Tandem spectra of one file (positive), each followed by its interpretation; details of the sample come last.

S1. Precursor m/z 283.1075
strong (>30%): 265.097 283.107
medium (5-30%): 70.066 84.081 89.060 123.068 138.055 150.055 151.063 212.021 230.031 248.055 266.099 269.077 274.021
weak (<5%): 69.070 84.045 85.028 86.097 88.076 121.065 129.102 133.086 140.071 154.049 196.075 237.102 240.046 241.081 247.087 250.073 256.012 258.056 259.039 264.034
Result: Composition C16H15N2O3+; not identified further. Estimated probability 0.99. RT = 97 s.
Peak assignments: 283.107 C16H15N2O3+ precursor | 265.097 C16H13N2O2+ (H2O lost) | 150.055 C8H8NO2+ (C8H7NO lost) | 140.071 C7H10NO2+ (C9H5NO lost) | 138.055 C7H8NO2+ (C9H7NO lost) | 123.068 C7H9NO+• | 70.066 C4H8N+

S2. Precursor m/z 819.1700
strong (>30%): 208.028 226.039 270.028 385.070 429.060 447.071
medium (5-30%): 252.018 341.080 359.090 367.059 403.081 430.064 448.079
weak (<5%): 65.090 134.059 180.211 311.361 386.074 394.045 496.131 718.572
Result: No annotation. RT = 87 s

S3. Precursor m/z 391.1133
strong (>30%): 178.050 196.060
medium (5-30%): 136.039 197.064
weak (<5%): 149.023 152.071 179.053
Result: Composition C18H19N2O8+; not identified further. Likely class: Benzene and substituted derivatives. Estimated probability 1.00. RT = 86 s.
Peak assignments: 196.060 C9H10NO4+ (C9H9NO4 lost) | 178.050 C9H8NO3+ | 136.039 C7H6NO2+

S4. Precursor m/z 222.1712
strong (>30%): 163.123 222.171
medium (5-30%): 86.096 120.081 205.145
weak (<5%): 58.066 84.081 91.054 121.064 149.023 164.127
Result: C11H20N5+; most likely C11H19N5 as [M+H]+. No structure assigned. Estimated probability 0.82. RT = 100 s.
Peak assignments: 222.171 C11H20N5+ precursor | 205.145 C11H17N4+ (NH3 lost) | 163.123 C10H15N2+ (CH5N3 lost) | 120.081 C8H10N+ (C3H10N4 lost) | 86.096 C5H12N+ (C6H8N4 lost) | 84.081 C5H10N+ (C6H10N4 lost)

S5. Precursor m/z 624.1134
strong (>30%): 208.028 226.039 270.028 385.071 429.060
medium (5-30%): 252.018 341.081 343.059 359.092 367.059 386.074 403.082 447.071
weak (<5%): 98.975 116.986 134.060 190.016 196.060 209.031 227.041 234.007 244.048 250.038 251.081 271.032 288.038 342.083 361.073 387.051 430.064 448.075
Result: Unknown. RT = 84 s

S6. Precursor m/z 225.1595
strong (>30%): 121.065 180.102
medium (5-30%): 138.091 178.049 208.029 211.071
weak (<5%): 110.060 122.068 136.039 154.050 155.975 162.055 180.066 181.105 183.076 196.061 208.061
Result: Composition C12H21N2O2+; not identified further. Likely class: Phenols. Estimated probability 1.00. RT = 96 s.
Chance of each structure for C12H17NO2 [M+NH4]+: C4 0 N-Acyl Tyramine, CCCC(=O)NCCc1ccc(O)cc1, p=26% | other, p=74%
Peak assignments: 180.102 C10H14NO2+ (C2H7N lost) | 138.091 C8H12NO+ (C4H9NO lost) | 121.065 C8H9O+ (C4H12N2O lost)

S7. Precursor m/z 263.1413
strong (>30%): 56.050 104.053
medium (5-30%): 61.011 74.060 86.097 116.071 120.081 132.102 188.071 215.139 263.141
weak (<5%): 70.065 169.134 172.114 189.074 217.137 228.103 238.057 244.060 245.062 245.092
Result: C11H23N2O3S+; most likely C11H22N2O3S as [M+H]+. No structure assigned. Likely class: Carboxylic acids and derivatives. Estimated probability 0.97. RT = 92 s.
Chance of each structure for C11H22N2O3S [M+H]+: methionylisoleucine, CCC(C)C(NC(=O)C(N)CCSC)C(=O)O, p=30% | Met-Leu, CSCCC(N)C(=O)NC(CC(C)C)C(=O)O, p=17% | other, p=53%
Peak assignments: 263.141 C11H23N2O3S+ precursor | 215.139 C10H19N2O3+ (CH4S lost) | 132.102 C6H14NO2+ (C5H9NOS lost) | 120.081 C8H10N+ (C3H13NO3S lost) | 116.071 C5H10NO2+ (C6H13NOS lost) | 104.053 C4H10NS+ (C7H13NO3 lost) | 86.097 C5H12N+ (C6H11NO3S lost) | 74.060 C3H8NO+ (C8H15NO2S lost) | 61.011 C2H5S+ | 56.050 C3H6N+

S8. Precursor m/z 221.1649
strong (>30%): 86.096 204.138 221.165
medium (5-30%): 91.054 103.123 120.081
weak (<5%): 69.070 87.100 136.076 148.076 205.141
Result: C13H21N2O+; most likely C13H20N2O as [M+H]+. No structure assigned. Likely class: Benzene and substituted derivatives. Estimated probability 0.99. RT = 87 s.
Chance of each structure for C13H20N2O [M+H]+: N-(5-aminopentyl)-2-phenylacetamide, NCCCCCNC(=O)Cc1ccccc1 (in silico), p=23% | other, p=77%
Peak assignments: 221.165 C13H21N2O+ precursor | 204.138 C13H18NO+ (NH3 lost) | 120.081 C8H10N+ (C5H11NO lost) | 103.123 C5H15N2+ (C8H6O lost) | 91.054 C7H7+ (C6H14N2O lost) | 86.096 C5H12N+ (C8H9NO lost)

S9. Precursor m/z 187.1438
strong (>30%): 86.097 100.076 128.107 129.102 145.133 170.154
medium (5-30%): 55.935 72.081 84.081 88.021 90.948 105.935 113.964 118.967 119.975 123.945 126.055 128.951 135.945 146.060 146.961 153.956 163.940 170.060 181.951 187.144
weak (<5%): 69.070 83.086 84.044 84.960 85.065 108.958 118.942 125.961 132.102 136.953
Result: C9H19N2O2+; most likely C9H18N2O2 as [M+H]+. No structure assigned. Likely class: Carboxylic acids and derivatives. Estimated probability 0.95. RT = 99 s.
Chance of each structure for C9H18N2O2 [M+H]+: N-(5-acetamidopentyl)acetamide, CC(=O)NCCCCCNC(C)=O, p=45% | other, p=55%
Peak assignments: 187.144 C9H19N2O2+ precursor | 145.133 C7H17N2O+ (C2H2O lost) | 129.102 C6H13N2O+ (C3H6O lost) | 128.107 C7H14NO+ (C2H5NO lost) | 100.076 C5H10NO+ (C4H9NO lost) | 86.097 C5H12N+ (C4H7NO2 lost) | 84.081 C5H10N+ (C4H9NO2 lost) | 72.081 C4H10N+ (C5H9NO2 lost)

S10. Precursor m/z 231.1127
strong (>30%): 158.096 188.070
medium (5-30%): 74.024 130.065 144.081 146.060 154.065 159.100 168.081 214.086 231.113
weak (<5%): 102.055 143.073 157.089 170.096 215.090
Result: Neutral formula C13H14N2O2 ([M+H]+); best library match Tetrahydroharman-3-carboxylic acid, SMILES CC1NC(C(=O)O)Cc2c1[nH]c1ccccc21. RT = 101 s.
Peak assignments: 231.113 C13H15N2O2+ precursor | 214.086 C13H12NO2+ (NH3 lost) | 188.070 C11H10NO2+ (C2H5N lost) | 170.096 C12H12N+ (CH3NO2 lost) | 168.081 C12H10N+ (CH5NO2 lost) | 158.096 C11H12N+ (C2H3NO2 lost) | 154.065 C11H8N+ (C2H7NO2 lost) | 146.060 C9H8NO+ (C4H7NO lost) | 144.081 C10H10N+ (C3H5NO2 lost) | 130.065 C9H8N+ indolylmethyl (quinolinium) | 102.055 C4H8NO2+ (C9H7N lost) | 74.024 C2H4NO2+ (C11H11N lost)

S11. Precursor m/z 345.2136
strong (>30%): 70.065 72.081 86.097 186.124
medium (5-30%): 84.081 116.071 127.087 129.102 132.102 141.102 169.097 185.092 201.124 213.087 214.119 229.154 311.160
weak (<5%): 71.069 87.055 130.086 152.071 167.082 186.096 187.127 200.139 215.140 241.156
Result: C15H29N4O5+; most likely C15H28N4O5 as [M+H]+. No structure assigned. Estimated probability 0.95. RT = 101 s.
Chance of each structure for C15H28N4O5 [M+H]+: Asn-Val-Ile, CCC(C)C(NC(=O)C(NC(=O)C(N)CC(N)=O)C(C)C)C(=O)O, p=11% | Asn-Val-Leu, CC(C)CC(NC(=O)C(NC(=O)C(N)CC(N)=O)C(C)C)C(=O)O, p=5% | other, p=84%
Peak assignments: 229.154 C11H21N2O3+ (C4H8N2O2 lost) | 215.140 C10H19N2O3+ (C5H10N2O2 lost) | 214.119 C9H16N3O3+ (C6H13NO2 lost) | 213.087 C9H13N2O4+ (C6H16N2O lost) | 201.124 C9H17N2O3+ (C6H12N2O2 lost) | 186.124 C8H16N3O2+ (C7H13NO3 lost) | 185.092 C8H13N2O3+ (C7H16N2O2 lost) | 169.097 C8H13N2O2+ (C7H16N2O3 lost) | 141.102 C7H13N2O+ | 132.102 C6H14NO2+ | 129.102 C6H13N2O+ | 127.087 C6H11N2O+ | 116.071 C5H10NO2+ | 87.055 C3H7N2O+ | 86.097 C5H12N+ | 84.081 C5H10N+ | 72.081 C4H10N+ | 70.065 C4H8N+

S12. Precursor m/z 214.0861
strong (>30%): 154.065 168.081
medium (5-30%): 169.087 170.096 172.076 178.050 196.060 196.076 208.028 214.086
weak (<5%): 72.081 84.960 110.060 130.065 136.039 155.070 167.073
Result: Composition C13H12NO2+; not identified further. Estimated probability 1.00. Possibly an in-source product of S10. RT = 102 s.
Peak assignments: 214.086 C13H12NO2+ precursor | 196.076 C13H10NO+ (H2O lost) | 172.076 C11H10NO+ (C2H2O lost) | 170.096 C12H12N+ (CO2 lost) | 168.081 C12H10N+ (CH2O2 lost) | 154.065 C11H8N+ (C2H4O2 lost)

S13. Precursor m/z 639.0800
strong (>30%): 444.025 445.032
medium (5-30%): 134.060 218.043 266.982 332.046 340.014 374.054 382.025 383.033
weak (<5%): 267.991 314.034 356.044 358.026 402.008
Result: Unassigned. RT = 87 s

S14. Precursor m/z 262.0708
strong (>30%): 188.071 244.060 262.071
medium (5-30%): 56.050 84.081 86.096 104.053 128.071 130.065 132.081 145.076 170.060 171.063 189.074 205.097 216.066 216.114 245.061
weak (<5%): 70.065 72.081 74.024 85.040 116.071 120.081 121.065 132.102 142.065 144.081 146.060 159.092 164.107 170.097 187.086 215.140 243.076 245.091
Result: C13H12NO5+; most likely C13H11NO5 as [M+H]+. No structure assigned. Estimated probability 0.89. RT = 90 s.
Chance of each structure for C13H11NO5 [M+H]+: Oxolinic acid, CCn1cc(C(=O)O)c(=O)c2cc3c(cc21)OCO3, p=8% | 10-hydroxy-9H-acridine-1,2,3,4-tetrol, Oc1c(O)c(O)c2c(c1O)Cc1ccccc1N2O, p=4% | other, p=88%
Peak assignments: 262.071 C13H12NO5+ precursor | 244.060 C13H10NO4+ (H2O lost) | 216.066 C12H10NO3+ (CH2O2 lost) | 188.071 C11H10NO2+ (C2H2O3 lost) | 170.060 C11H8NO+ (C2H4O4 lost) | 132.081 C9H10N+ (C4H2O5 lost) | 130.065 C9H8N+ (C4H4O5 lost) | 56.050 C3H6N+

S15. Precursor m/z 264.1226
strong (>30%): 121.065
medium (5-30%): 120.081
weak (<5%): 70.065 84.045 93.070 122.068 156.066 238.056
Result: C14H18NO4+; most likely C14H17NO4 as [M+H]+. No structure assigned. Estimated probability 0.77. RT = 86 s.
Chance of each structure for C14H17NO4 [M+H]+: O=C(O)CC=CCC(=O)NCCc1ccc(O)cc1 (in silico), p=16% | other, p=84%
Peak assignments: 121.065 C8H9O+ (C6H9NO3 lost) | 120.081 C8H10N+ (C6H8O4 lost)

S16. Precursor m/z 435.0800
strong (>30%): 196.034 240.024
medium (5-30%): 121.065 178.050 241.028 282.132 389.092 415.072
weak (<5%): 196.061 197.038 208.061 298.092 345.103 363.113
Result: Not annotated. RT = 85 s

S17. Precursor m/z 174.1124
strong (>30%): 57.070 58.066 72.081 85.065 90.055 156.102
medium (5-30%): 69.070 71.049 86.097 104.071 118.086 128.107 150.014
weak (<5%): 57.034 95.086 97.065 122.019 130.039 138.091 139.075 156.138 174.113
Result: C8H16NO3+; most likely C8H15NO3 as [M+H]+. No structure assigned. Estimated probability 0.92. RT = 95 s.
Peak assignments: 174.113 C8H16NO3+ precursor | 156.102 C8H14NO2+ (H2O lost) | 128.107 C7H14NO+ (CH2O2 lost) | 118.086 C5H12NO2+ (C3H4O lost) | 104.071 C4H10NO2+ (C4H6O lost) | 90.055 C3H8NO2+ (C5H8O lost) | 86.097 C5H12N+ (C3H4O3 lost) | 85.065 C5H9O+ (C3H7NO2 lost) | 72.081 C4H10N+ (C4H6O3 lost) | 71.049 C4H7O+ (C4H9NO2 lost) | 69.070 C5H9+ (C3H7NO3 lost) | 58.066 C3H8N+ (C5H8O3 lost) | 57.070 C4H9+ (C4H7NO3 lost)

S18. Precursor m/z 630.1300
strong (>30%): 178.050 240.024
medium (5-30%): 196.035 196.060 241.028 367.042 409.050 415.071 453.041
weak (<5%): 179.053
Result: Unassigned. RT = 95 s

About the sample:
Source: Homo sapiens
MS platform: Q Exactive
Preparation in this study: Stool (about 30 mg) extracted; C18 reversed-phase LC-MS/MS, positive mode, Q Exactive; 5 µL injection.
Study design: Human stool samples from people with inflammatory bowel disease were analysed by untargeted LC-MS/MS in positive mode. The set includes solvent blanks, washes, standard mixes and a QC.
This injection: clinical group: inflammatory bowel disease; method: C18 reversed-phase, positive mode, Q Exactive; material: feces
Data set: SEED - Hyperbaric
Keywords: stool
